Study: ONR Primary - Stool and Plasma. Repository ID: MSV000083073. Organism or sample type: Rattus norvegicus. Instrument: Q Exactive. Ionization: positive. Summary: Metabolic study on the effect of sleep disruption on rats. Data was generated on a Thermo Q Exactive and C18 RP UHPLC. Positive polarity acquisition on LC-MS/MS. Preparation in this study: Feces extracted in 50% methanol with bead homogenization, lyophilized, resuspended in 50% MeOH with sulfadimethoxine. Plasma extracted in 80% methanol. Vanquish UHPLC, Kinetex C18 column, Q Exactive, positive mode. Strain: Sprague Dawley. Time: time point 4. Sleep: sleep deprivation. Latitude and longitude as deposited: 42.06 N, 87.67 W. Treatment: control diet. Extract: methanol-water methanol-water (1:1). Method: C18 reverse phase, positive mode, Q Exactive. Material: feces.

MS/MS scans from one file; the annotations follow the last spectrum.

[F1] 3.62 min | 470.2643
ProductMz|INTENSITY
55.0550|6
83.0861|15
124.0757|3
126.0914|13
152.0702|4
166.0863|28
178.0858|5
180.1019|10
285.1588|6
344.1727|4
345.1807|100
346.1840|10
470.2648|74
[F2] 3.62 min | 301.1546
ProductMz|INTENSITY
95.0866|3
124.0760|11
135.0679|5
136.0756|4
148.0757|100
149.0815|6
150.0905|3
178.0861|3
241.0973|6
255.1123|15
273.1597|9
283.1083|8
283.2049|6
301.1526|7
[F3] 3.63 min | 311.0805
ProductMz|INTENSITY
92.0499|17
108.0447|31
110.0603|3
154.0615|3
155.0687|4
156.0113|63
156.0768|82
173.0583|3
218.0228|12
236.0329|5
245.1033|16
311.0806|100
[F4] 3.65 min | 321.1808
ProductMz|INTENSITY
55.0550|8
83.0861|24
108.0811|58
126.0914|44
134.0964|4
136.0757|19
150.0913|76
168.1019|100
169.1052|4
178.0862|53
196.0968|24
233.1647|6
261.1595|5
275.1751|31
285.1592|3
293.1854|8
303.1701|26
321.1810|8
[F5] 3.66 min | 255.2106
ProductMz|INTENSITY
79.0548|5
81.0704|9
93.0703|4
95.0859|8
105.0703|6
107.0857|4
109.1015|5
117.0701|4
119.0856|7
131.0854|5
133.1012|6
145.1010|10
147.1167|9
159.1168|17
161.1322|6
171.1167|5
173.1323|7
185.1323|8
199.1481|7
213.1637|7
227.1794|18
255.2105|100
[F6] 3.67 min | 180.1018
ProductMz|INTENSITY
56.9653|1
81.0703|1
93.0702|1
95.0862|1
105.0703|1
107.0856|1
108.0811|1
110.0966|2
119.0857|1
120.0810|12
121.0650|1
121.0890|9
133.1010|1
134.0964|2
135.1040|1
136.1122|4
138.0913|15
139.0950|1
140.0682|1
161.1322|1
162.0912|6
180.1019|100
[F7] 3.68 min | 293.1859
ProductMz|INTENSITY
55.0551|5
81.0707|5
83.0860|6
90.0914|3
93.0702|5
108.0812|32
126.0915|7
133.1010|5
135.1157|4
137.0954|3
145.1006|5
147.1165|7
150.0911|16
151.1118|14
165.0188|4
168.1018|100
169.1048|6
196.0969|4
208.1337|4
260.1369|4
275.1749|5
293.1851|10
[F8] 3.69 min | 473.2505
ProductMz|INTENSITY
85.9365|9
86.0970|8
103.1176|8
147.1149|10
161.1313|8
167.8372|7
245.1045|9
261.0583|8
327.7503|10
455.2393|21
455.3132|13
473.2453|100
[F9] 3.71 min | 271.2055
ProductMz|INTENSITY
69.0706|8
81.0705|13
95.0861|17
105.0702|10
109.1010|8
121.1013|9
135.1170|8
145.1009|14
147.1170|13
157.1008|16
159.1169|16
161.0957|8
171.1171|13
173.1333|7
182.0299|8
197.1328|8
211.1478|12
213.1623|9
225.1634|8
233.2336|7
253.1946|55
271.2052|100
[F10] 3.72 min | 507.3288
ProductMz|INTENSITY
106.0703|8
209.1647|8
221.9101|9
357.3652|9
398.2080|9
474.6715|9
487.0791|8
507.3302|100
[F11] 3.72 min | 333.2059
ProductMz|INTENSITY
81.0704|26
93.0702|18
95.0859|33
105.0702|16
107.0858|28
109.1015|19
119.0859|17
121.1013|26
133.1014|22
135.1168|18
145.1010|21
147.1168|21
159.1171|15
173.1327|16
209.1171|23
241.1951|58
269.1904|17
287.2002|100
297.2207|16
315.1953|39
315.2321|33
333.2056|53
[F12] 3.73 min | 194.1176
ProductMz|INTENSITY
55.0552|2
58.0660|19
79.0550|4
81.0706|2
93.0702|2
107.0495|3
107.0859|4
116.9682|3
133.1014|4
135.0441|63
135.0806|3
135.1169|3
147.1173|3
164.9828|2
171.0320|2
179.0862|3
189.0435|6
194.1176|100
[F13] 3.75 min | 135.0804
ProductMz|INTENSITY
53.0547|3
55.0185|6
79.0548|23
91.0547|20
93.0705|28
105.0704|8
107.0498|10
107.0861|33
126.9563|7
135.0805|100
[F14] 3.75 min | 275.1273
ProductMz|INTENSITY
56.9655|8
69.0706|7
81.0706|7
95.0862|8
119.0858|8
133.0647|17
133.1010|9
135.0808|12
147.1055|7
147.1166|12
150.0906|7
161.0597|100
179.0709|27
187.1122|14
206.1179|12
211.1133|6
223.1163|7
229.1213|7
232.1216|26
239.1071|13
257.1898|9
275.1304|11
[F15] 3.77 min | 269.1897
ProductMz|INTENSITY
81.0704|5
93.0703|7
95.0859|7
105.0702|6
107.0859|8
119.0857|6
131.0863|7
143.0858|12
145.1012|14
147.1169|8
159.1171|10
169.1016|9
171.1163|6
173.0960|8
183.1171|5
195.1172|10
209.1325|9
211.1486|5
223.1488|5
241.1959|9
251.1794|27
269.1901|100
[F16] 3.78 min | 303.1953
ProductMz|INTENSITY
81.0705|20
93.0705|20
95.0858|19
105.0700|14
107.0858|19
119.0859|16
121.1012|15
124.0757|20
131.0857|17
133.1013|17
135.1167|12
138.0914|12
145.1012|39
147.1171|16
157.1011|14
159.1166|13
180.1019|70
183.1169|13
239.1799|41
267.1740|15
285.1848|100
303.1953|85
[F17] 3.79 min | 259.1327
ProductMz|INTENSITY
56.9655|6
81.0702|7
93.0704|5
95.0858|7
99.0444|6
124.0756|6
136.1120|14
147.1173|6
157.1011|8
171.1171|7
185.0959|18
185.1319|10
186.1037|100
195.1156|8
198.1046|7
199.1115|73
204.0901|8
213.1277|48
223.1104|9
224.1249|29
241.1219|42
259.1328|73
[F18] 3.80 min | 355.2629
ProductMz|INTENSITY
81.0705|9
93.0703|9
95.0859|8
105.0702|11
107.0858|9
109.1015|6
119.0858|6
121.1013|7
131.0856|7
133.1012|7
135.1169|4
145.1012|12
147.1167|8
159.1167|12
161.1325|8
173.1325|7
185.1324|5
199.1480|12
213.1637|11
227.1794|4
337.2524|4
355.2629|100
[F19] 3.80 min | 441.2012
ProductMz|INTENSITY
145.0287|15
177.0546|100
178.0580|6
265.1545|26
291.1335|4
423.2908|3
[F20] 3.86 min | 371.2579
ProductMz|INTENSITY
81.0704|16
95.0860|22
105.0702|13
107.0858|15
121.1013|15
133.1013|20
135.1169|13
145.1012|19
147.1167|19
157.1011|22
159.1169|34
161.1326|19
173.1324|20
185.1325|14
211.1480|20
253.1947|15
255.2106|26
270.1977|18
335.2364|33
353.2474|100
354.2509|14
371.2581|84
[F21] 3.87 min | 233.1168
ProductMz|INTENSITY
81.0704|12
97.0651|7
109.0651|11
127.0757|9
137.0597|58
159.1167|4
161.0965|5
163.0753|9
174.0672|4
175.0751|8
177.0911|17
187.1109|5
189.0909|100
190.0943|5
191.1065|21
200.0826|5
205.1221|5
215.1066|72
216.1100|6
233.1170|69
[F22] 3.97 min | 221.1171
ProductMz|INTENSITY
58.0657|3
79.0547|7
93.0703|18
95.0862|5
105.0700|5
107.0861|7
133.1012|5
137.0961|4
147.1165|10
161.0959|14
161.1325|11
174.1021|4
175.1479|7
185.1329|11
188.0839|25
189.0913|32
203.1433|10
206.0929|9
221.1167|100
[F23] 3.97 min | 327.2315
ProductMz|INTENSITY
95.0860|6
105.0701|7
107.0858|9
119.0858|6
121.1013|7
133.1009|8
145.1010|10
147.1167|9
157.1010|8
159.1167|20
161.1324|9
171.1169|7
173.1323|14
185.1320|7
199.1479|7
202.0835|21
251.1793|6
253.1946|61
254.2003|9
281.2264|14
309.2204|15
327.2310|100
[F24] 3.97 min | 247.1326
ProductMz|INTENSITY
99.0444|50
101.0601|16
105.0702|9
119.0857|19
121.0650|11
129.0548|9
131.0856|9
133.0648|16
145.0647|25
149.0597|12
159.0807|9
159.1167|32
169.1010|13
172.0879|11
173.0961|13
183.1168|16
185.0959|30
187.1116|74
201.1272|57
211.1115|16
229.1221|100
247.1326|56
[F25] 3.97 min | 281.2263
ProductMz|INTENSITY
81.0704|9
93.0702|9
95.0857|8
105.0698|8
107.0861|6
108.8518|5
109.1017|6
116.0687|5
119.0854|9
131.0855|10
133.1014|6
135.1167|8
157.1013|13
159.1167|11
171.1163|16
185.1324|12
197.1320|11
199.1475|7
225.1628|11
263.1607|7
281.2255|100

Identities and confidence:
F1 (470.2643): Ion formula C26H36N3O5+; adduct and structure open. Possibly formed in the source. (p = 0.90).
Annotated peaks: 470.2648 C26H36N3O5+ (precursor); 345.1807 C19H25N2O4+; 180.1019 C10H14NO2+; 178.0858 C10H12NO2+; 166.0863 C9H12NO2+; 126.0914 C7H12NO+; 83.0861 C6H11+; 55.0550 C4H7+
F2 (301.1546): Ion formula C17H21N2O3+; adduct and structure open.
Annotated peaks: 301.1526 C17H21N2O3+ (precursor); 273.1597 C16H21N2O2+ (CO lost); 255.1123 C15H15N2O2+ (C2H6O lost); 241.0973 C14H13N2O2+ (C3H8O lost); 148.0757 C9H10NO+; 124.0760 C7H10NO+
F3 (311.0805): Neutral formula C12H14N4O4S ([M+H]+); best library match Sulfadimethoxine, SMILES COc1cc(NS(=O)(=O)c2ccc(N)cc2)nc(OC)n1. Ambiguous: Sulfadoxine (COc1ncnc(NS(=O)(=O)c2ccc(N)cc2)c1OC) fits too. Compound class: Benzenoids / Benzene and substituted derivatives.
Annotated peaks: 311.0806 C12H15N4O4S+ (precursor); 245.1033 C12H13N4O2+ (H2O2S lost); 218.0228 C6H8N3O4S+ (C6H7N lost); 156.0768 C6H10N3O2+; 156.0113 C6H6NO2S+; 154.0615 C6H8N3O2+; 110.0603 C6H8NO+; 108.0447 C6H6NO+; 92.0499 C6H6N+
F4 (321.1808): Likely formula C17H24N2O4 ([M+H]+, ion C17H25N2O4+). (p = 0.92).
Annotated peaks: 321.1810 C17H25N2O4+ (precursor); 303.1701 C17H23N2O3+ (H2O lost); 293.1854 C16H25N2O3+ (CO lost); 275.1751 C16H23N2O2+ (CH2O2 lost); 261.1595 C15H21N2O2+ (C2H4O2 lost); 233.1647 C14H21N2O+ (C3H4O3 lost); 196.0968 C10H14NO3+; 178.0862 C10H12NO2+; 168.1019 C9H14NO2+; 150.0913 C9H12NO+; 136.0757 C8H10NO+; 126.0914 C7H12NO+; 108.0811 C7H10N+; 83.0861 C6H11+; 55.0550 C4H7+
F5 (255.2106): Ion formula C19H27+; adduct and structure open. Class: Steroids and steroid derivatives.
Annotated peaks: 255.2105 C19H27+ (precursor); 227.1794 C17H23+ (C2H4 lost); 213.1637 C16H21+ (C3H6 lost); 199.1481 C15H19+ (C4H8 lost); 185.1323 C14H17+ (C5H10 lost); 173.1323 C13H17+ (C6H10 lost); 171.1167 C13H15+ (C6H12 lost); 161.1322 C12H17+ (C7H10 lost); 159.1168 C12H15+ (C7H12 lost); 147.1167 C11H15+; 145.1010 C11H13+; 133.1012 C10H13+; 131.0854 C10H11+; 119.0856 C9H11+; 117.0701 C9H9+; 109.1015 C8H13+; 107.0857 C8H11+; 105.0703 C8H9+; 95.0859 C7H11+; 93.0703 C7H9+; 81.0704 C6H9+; 79.0548 C6H7+
F6 (180.1018): Ion formula C10H14NO2+; adduct and structure open. (p = 0.99).
Annotated peaks: 180.1019 C10H14NO2+ (precursor); 162.0912 C10H12NO+ (H2O lost); 138.0913 C8H12NO+ (C2H2O lost); 136.1122 C9H14N+ (CO2 lost); 134.0964 C9H12N+ (CH2O2 lost); 121.0890 C8H11N+•; 120.0810 C8H10N+ (C2H4O2 lost); 119.0857 C9H11+ (CH3NO2 lost); 110.0966 C7H12N+ (C3H2O2 lost); 105.0703 C8H9+ (C2H5NO2 lost); 93.0702 C7H9+ (C3H5NO2 lost)
F7 (293.1859): Ion formula C16H25N2O3+; adduct and structure open. (p = 0.98).
Annotated peaks: 293.1851 C16H25N2O3+ (precursor); 275.1749 C16H23N2O2+ (H2O lost); 208.1337 C12H18NO2+ (C4H7NO lost); 168.1018 C9H14NO2+; 151.1118 C10H15O+; 150.0911 C9H12NO+; 147.1165 C11H15+; 145.1006 C11H13+; 133.1010 C10H13+; 126.0915 C7H12NO+; 108.0812 C7H10N+; 93.0702 C7H9+; 83.0860 C6H11+; 81.0707 C6H9+; 55.0551 C4H7+
F8 (473.2505): No annotation.
F9 (271.2055): Ion formula C19H27O+; adduct and structure open. Class: Steroids and steroid derivatives. (p = 1.00).
Annotated peaks: 271.2052 C19H27O+ (precursor); 253.1946 C19H25+ (H2O lost); 225.1634 C17H21+ (C2H6O lost); 211.1478 C16H19+ (C3H8O lost); 197.1328 C15H17+ (C4H10O lost); 173.1333 C13H17+ (C6H10O lost); 171.1171 C13H15+; 161.0957 C11H13O+; 159.1169 C12H15+; 157.1008 C12H13+; 147.1170 C11H15+; 145.1009 C11H13+; 135.1170 C10H15+; 121.1013 C9H13+; 109.1010 C8H13+; 105.0702 C8H9+; 95.0861 C7H11+; 81.0705 C6H9+; 69.0706 C5H9+
F10 (507.3288): Unknown.
F11 (333.2059): Likely formula C20H28O4 ([M+H]+, ion C20H29O4+).
Candidates for C20H28O4 [M+H]+, with the chance of each: 9% Gibberellin A12, C=C1CC23CC1CCC2C1(C)CCCC(C)(C(=O)O)C1C3C(=O)O; 4% pinusolidic acid, C=C1CCC2C(C)(C(=O)O)CCCC2(C)C1CCC1=CCOC1=O; 87% other
Annotated peaks: 333.2056 C20H29O4+ (precursor); 315.1953 C20H27O3+ (H2O lost); 287.2002 C19H27O2+ (CH2O2 lost); 269.1904 C19H25O+ (CH2O2 + H2O lost); 241.1951 C18H25+ (C2H4O4 lost); 209.1171 C12H17O3+; 173.1327 C13H17+; 159.1171 C12H15+; 147.1168 C11H15+; 145.1010 C11H13+; 135.1168 C10H15+; 133.1014 C10H13+; 121.1013 C9H13+; 119.0859 C9H11+; 109.1015 C8H13+; 107.0858 C8H11+; 105.0702 C8H9+; 95.0859 C7H11+; 93.0702 C7H9+; 81.0704 C6H9+
F12 (194.1176): Ion formula C11H16NO2+; adduct and structure open.
Candidates for C11H16NO2 [M]+, with the chance of each: 30% (4-carboxyphenyl)methyl-trimethylazanium, C[N+](C)(C)Cc1ccc(C(=O)O)cc1; 70% other
Annotated peaks: 194.1176 C11H16NO2+ (precursor); 135.1169 C10H15+ (CHNO2 lost); 135.0806 C9H11O+ (C2H5NO lost); 135.0441 C8H7O2+ (C3H9N lost); 133.1014 C10H13+ (CH3NO2 lost); 107.0859 C8H11+ (C3H5NO2 lost); 107.0495 C7H7O+ (C4H9NO lost); 79.0550 C6H7+; 58.0660 C3H8N+
F13 (135.0804): Ion formula C9H11O+; adduct and structure open. (p = 1.00).
Annotated peaks: 135.0805 C9H11O+ (precursor); 107.0861 C8H11+ (CO lost); 107.0498 C7H7O+ (C2H4 lost); 105.0704 C8H9+ (CH2O lost); 93.0705 C7H9+ (C2H2O lost); 91.0547 C7H7+ (C2H4O lost); 79.0548 C6H7+ (C3H4O lost); 55.0185 C3H3O+ (C6H8 lost)
F14 (275.1273): Ion formula C16H19O4+; adduct and structure open.
Annotated peaks: 275.1304 C16H19O4+ (precursor); 239.1071 C16H15O2+ (2 H2O lost); 187.1122 C13H15O+ (C3H4O3 lost); 179.0709 C10H11O3+ (C6H8O lost); 161.0597 C10H9O2+; 147.1166 C11H15+; 135.0808 C9H11O+; 133.1010 C10H13+; 133.0647 C9H9O+; 119.0858 C9H11+; 95.0862 C7H11+; 81.0706 C6H9+; 69.0706 C5H9+
F15 (269.1897): Ion formula C19H25O+; adduct and structure open. Class: Steroids and steroid derivatives. (p = 1.00).
Annotated peaks: 269.1901 C19H25O+ (precursor); 251.1794 C19H23+ (H2O lost); 241.1959 C18H25+ (CO lost); 223.1488 C17H19+ (C2H6O lost); 211.1486 C16H19+ (C3H6O lost); 209.1325 C16H17+ (C3H8O lost); 195.1172 C15H15+ (C4H10O lost); 183.1171 C14H15+ (C5H10O lost); 173.0960 C12H13O+ (C7H12 lost); 171.1163 C13H15+ (C6H10O lost); 169.1016 C13H13+; 159.1171 C12H15+; 147.1169 C11H15+; 145.1012 C11H13+; 143.0858 C11H11+; 131.0863 C10H11+; 119.0857 C9H11+; 107.0859 C8H11+; 105.0702 C8H9+; 95.0859 C7H11+; 93.0703 C7H9+; 81.0704 C6H9+
F16 (303.1953): Ion formula C19H27O3+; adduct and structure open. (p = 0.98).
Annotated peaks: 303.1953 C19H27O3+ (precursor); 285.1848 C19H25O2+ (H2O lost); 267.1740 C19H23O+ (2 H2O lost); 239.1799 C18H23+ (CH2O2 + H2O lost); 183.1169 C14H15+; 159.1166 C12H15+; 157.1011 C12H13+; 147.1171 C11H15+; 145.1012 C11H13+; 135.1167 C10H15+; 133.1013 C10H13+; 131.0857 C10H11+; 121.1012 C9H13+; 119.0859 C9H11+; 107.0858 C8H11+; 105.0700 C8H9+; 95.0858 C7H11+; 93.0705 C7H9+; 81.0705 C6H9+
F17 (259.1327): Ion formula C16H19O3+; adduct and structure open.
Annotated peaks: 259.1328 C16H19O3+ (precursor); 241.1219 C16H17O2+ (H2O lost); 213.1277 C15H17O+ (CH2O2 lost); 199.1115 C14H15O+ (C2H4O2 lost); 186.1037 C13H14O+•; 185.1319 C14H17+ (C2H2O3 lost); 185.0959 C13H13O+ (C3H6O2 lost); 171.1171 C13H15+ (C3H4O3 lost); 157.1011 C12H13+; 147.1173 C11H15+; 99.0444 C5H7O2+; 95.0858 C7H11+; 93.0704 C7H9+; 81.0702 C6H9+
F18 (355.2629): Ion formula C24H35O2+; adduct and structure open. Class: Steroids and steroid derivatives. (p = 1.00).
Annotated peaks: 355.2629 C24H35O2+ (precursor); 337.2524 C24H33O+ (H2O lost); 227.1794 C17H23+; 213.1637 C16H21+; 199.1480 C15H19+; 185.1324 C14H17+; 173.1325 C13H17+; 161.1325 C12H17+; 159.1167 C12H15+; 147.1167 C11H15+; 145.1012 C11H13+; 135.1169 C10H15+; 133.1012 C10H13+; 131.0856 C10H11+; 121.1013 C9H13+; 119.0858 C9H11+; 109.1015 C8H13+; 107.0858 C8H11+; 105.0702 C8H9+; 95.0859 C7H11+; 93.0703 C7H9+; 81.0705 C6H9+
F19 (441.2012): Level 3: C24H28N2O6 | [M+H]+ | Diferuloyl putrescine or isomer | COc1cc(C=CC(=O)NCCCCNC(=O)C=Cc2ccc(O)c(OC)c2)ccc1O. (Benzenoids > Phenols).
Annotated peaks: 291.1335 C15H19N2O4+; 265.1545 C14H21N2O3+; 177.0546 C10H9O3+; 145.0287 C9H5O2+
F20 (371.2579): Ion formula C24H35O3+; adduct and structure open. Class: Steroids and steroid derivatives.
Annotated peaks: 371.2581 C24H35O3+ (precursor); 353.2474 C24H33O2+ (H2O lost); 335.2364 C24H31O+ (2 H2O lost); 270.1977 C19H26O+•; 255.2106 C19H27+; 253.1947 C19H25+; 211.1480 C16H19+; 185.1325 C14H17+; 173.1324 C13H17+; 161.1326 C12H17+; 159.1169 C12H15+; 157.1011 C12H13+; 147.1167 C11H15+; 145.1012 C11H13+; 135.1169 C10H15+; 133.1013 C10H13+; 121.1013 C9H13+; 107.0858 C8H11+; 105.0702 C8H9+; 95.0860 C7H11+; 81.0704 C6H9+
F21 (233.1168): Ion formula C14H17O3+; adduct and structure open. (p = 1.00).
Annotated peaks: 233.1170 C14H17O3+ (precursor); 215.1066 C14H15O2+ (H2O lost); 205.1221 C13H17O2+ (CO lost); 191.1065 C12H15O2+ (C2H2O lost); 189.0909 C12H13O2+ (C2H4O lost); 177.0911 C11H13O2+ (C3H4O lost); 175.0751 C11H11O2+ (C3H6O lost); 163.0753 C10H11O2+ (C4H6O lost); 161.0965 C11H13O+ (C3H4O2 lost); 137.0597 C8H9O2+ (C6H8O lost); 127.0757 C7H11O2+; 109.0651 C7H9O+; 97.0651 C6H9O+; 81.0704 C6H9+
F22 (221.1171): Ion formula C13H17O3+; adduct and structure open.
Annotated peaks: 221.1167 C13H17O3+ (precursor); 189.0913 C12H13O2+ (CH4O lost); 188.0839 C12H12O2+•; 161.0959 C11H13O+ (C2H4O2 lost); 147.1165 C11H15+ (C2H2O3 lost); 137.0961 C9H13O+ (C4H4O2 lost); 133.1012 C10H13+ (C3H4O3 lost); 107.0861 C8H11+; 105.0700 C8H9+; 95.0862 C7H11+; 93.0703 C7H9+; 79.0547 C6H7+
F23 (327.2315): Ion formula C22H31O2+; adduct and structure open. Class: Steroids and steroid derivatives. (p = 1.00).
Annotated peaks: 327.2310 C22H31O2+ (precursor); 281.2264 C21H29+ (CH2O2 lost); 253.1946 C19H25+ (C3H6O2 lost); 251.1793 C19H23+ (C3H8O2 lost); 199.1479 C15H19+; 185.1320 C14H17+; 173.1323 C13H17+; 171.1169 C13H15+; 161.1324 C12H17+; 159.1167 C12H15+; 157.1010 C12H13+; 147.1167 C11H15+; 145.1010 C11H13+; 133.1009 C10H13+; 121.1013 C9H13+; 119.0858 C9H11+; 107.0858 C8H11+; 105.0701 C8H9+; 95.0860 C7H11+
F24 (247.1326): Ion formula C15H19O3+; adduct and structure open. (p = 1.00).
Annotated peaks: 247.1326 C15H19O3+ (precursor); 229.1221 C15H17O2+ (H2O lost); 211.1115 C15H15O+ (2 H2O lost); 201.1272 C14H17O+ (CH2O2 lost); 187.1116 C13H15O+ (C2H4O2 lost); 185.0959 C13H13O+ (C2H6O2 lost); 183.1168 C14H15+ (CH2O2 + H2O lost); 173.0961 C12H13O+ (C3H6O2 lost); 172.0879 C12H12O+•; 169.1010 C13H13+ (C2H6O3 lost); 159.1167 C12H15+ (C3H4O3 lost); 159.0807 C11H11O+ (C4H8O2 lost); 149.0597 C9H9O2+ (C6H10O lost); 145.0647 C10H9O+; 133.0648 C9H9O+; 131.0856 C10H11+; 129.0548 C6H9O3+; 121.0650 C8H9O+; 119.0857 C9H11+; 105.0702 C8H9+; 101.0601 C5H9O2+; 99.0444 C5H7O2+
F25 (281.2263): Ion formula C21H29+; adduct and structure open.
Annotated peaks: 281.2255 C21H29+ (precursor); 199.1475 C15H19+ (C6H10 lost); 197.1320 C15H17+ (C6H12 lost); 185.1324 C14H17+ (C7H12 lost); 171.1163 C13H15+; 159.1167 C12H15+; 157.1013 C12H13+; 135.1167 C10H15+; 133.1014 C10H13+; 131.0855 C10H11+; 119.0854 C9H11+; 109.1017 C8H13+; 107.0861 C8H11+; 105.0698 C8H9+; 95.0857 C7H11+; 93.0702 C7H9+; 81.0704 C6H9+
